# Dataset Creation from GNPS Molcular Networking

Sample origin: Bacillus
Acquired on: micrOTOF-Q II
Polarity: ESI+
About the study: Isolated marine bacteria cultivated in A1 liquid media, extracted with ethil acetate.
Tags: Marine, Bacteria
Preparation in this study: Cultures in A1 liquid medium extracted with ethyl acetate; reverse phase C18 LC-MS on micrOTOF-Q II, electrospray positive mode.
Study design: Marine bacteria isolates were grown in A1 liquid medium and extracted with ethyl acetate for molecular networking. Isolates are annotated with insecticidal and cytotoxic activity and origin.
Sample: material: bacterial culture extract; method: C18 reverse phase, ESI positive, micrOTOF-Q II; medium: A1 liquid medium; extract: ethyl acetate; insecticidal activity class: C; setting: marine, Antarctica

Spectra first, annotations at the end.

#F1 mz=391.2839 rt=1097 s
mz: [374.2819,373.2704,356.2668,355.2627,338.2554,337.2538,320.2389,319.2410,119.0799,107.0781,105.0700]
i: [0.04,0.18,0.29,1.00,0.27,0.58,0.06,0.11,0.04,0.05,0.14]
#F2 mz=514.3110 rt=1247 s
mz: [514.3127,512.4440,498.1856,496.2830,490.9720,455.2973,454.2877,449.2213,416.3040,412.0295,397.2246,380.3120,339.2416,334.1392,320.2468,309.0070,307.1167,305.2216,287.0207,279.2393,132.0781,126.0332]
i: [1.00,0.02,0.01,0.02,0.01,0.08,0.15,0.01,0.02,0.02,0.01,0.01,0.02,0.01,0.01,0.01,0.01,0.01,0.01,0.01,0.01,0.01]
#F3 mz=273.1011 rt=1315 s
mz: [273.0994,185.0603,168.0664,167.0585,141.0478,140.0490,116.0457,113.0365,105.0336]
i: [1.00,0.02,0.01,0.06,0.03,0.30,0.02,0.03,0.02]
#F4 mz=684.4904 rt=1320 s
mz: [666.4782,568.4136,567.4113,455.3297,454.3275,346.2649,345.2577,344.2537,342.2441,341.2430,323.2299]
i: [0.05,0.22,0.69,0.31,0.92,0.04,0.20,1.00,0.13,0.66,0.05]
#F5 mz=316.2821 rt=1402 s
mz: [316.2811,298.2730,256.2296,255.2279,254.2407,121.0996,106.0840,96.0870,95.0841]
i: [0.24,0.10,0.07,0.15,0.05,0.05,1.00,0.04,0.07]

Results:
F1 (391.2839): The ion is C24H39O4+. Class: Steroids and steroid derivatives. May be an in-source fragment.
Assigned peaks: 373.2704 = C24H37O3+ (H2O lost) | 355.2627 = C24H35O2+ (2 H2O lost) | 337.2538 = C24H33O+ (3 H2O lost) | 319.2410 = C24H31+ (H8O4 lost) | 105.0700 = C8H9+
F2 (514.3110): Likely formula C28H45NO6 ([M+Na]+, ion C28H45NNaO6+). Class: Steroids and steroid derivatives. Another ion of the same compound would help confirm this.
Assigned peaks: 514.3127 = C28H45NNaO6+ (precursor) | 454.2877 = C26H41NNaO4+ (C2H4O2 lost) | 132.0781 = C7H11NNa+
F3 (273.1011): Likely formula C18H12N2O ([M+H]+, ion C18H13N2O+).
Ranked candidates for C18H12N2O [M+H]+: phenyl(9H-pyrido[3,4-b]indol-1-yl)methanone, O=C(c1ccccc1)c1nccc2c1[nH]c1ccccc12 (0.12) | something else (0.88)
Assigned peaks: 273.0994 = C18H13N2O+ (precursor) | 167.0585 = C11H7N2+ | 140.0490 = C10H6N+ | 113.0365 = C9H5+ | 105.0336 = C7H5O+
F4 (684.4904): Likely formula C35H65N5O8 ([M+H]+, ion C35H66N5O8+). Class: Carboxylic acids and derivatives.
Assigned peaks: 666.4782 = C35H64N5O7+ (H2O lost) | 567.4113 = C30H55N4O6+ | 454.3275 = C24H44N3O5+
F5 (316.2821): Likely formula C18H37NO3 ([M+H]+, ion C18H38NO3+). Class: Fatty Acyls.
Ranked candidates for C18H37NO3 [M+H]+: N,N-bis(2-hydroxyethyl)tetradecanamide, CCCCCCCCCCCCCC(=O)N(CCO)CCO (0.51) | something else (0.49)
Assigned peaks: 316.2811 = C18H38NO3+ (precursor) | 298.2730 = C18H36NO2+ (H2O lost) | 255.2279 = C16H31O2+ (C2H7NO lost) | 121.0996 = C9H13+ | 106.0840 = C4H12NO2+ | 95.0841 = C7H11+
